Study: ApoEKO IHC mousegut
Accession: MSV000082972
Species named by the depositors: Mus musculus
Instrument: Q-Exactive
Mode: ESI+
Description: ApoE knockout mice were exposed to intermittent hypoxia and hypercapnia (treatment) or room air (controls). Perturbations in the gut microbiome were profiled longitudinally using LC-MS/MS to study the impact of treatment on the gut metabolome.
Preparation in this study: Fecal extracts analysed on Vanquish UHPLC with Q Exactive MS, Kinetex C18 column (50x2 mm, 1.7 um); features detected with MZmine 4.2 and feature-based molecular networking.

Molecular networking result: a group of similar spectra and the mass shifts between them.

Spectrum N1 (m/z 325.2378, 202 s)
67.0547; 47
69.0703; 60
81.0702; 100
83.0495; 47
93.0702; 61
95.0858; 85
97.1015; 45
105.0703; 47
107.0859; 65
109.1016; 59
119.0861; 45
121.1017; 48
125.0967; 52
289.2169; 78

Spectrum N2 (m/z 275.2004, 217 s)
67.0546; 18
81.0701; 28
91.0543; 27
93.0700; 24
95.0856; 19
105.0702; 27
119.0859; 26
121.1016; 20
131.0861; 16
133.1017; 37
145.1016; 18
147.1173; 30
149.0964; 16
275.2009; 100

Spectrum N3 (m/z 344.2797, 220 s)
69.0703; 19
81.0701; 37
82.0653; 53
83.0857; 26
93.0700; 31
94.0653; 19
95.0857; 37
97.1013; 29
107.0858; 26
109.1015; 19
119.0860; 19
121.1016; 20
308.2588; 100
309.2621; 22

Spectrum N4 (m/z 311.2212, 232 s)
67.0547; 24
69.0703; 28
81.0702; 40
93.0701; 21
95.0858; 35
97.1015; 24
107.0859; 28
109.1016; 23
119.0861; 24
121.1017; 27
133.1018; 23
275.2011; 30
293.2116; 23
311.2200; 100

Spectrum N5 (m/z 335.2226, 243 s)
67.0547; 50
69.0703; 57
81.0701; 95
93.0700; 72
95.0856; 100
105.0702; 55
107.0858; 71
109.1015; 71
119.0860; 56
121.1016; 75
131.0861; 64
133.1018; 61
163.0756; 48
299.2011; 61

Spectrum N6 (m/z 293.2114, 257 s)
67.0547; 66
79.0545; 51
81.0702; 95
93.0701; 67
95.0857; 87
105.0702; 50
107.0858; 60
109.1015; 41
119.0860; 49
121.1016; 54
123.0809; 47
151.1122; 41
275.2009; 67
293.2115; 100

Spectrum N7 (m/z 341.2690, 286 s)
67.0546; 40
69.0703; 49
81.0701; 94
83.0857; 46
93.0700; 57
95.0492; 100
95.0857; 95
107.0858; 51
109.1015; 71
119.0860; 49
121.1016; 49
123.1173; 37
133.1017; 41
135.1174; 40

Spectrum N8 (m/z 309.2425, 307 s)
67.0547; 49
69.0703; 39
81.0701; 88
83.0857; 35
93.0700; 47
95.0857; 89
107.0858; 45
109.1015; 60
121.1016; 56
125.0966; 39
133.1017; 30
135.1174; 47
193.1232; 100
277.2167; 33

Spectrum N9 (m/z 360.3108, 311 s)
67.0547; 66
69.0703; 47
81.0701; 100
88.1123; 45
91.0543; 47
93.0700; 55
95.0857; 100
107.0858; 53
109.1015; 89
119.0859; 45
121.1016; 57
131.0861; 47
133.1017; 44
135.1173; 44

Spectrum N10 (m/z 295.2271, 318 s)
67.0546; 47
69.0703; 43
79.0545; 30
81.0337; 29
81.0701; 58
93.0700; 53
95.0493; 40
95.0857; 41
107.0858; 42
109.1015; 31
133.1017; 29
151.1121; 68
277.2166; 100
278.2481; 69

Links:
N4 vs N6: delta m/z 18.0098, +H2O
N7 vs N4: delta m/z 30.0478, +C2H6
N4 vs N8: delta m/z 1.9787, +O -CH2
N1 vs N4: delta m/z 14.0166, +CH2
N9 vs N4: delta m/z 49.0895, +C2H11N
N4 vs N2: delta m/z 36.0208, +H4O2
N3 vs N4: delta m/z 33.0585, +CH7N
N10 vs N6: delta m/z 2.0157, +H2
N5 vs N6: delta m/z 42.0112, +C2H2O

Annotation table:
N4: FA 18:2;O3, C18H32O5, [M+H-H2O]+ (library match). Class: fatty acid.
N6: Fragment formulas: 275.2009 C18H27O2+, 107.0858 C8H11+, 95.0857 C7H11+, 93.0701 C7H9+, 81.0702 C6H9+, 67.0547 C5H7+. Composition C18H29O3+; not identified further. Class: Fatty Acyls.
N7: Composition C20H37O4+; not identified further.
N8: Composition C19H33O3+; not identified further.
N1: Peaks explained: 289.2169 C19H29O2+, 107.0859 C8H11+, 95.0858 C7H11+, 93.0702 C7H9+, 81.0702 C6H9+, 69.0703 C5H9+. Composition C19H33O4+; not identified further.
N9: Best ion formula, uncertain: C20H42NO4+.
N2: Composition C18H27O2+; not identified further. Class: Fatty Acyls. Possibly formed in the source.
N3: Composition C19H38NO4+; not identified further.
N10: Ion C18H31O3+, likely [M+H]+ of C18H30O3; structure open. Class: Fatty Acyls.
N5: Ion C20H31O4+, likely [M+H]+ of C20H30O4; structure open.
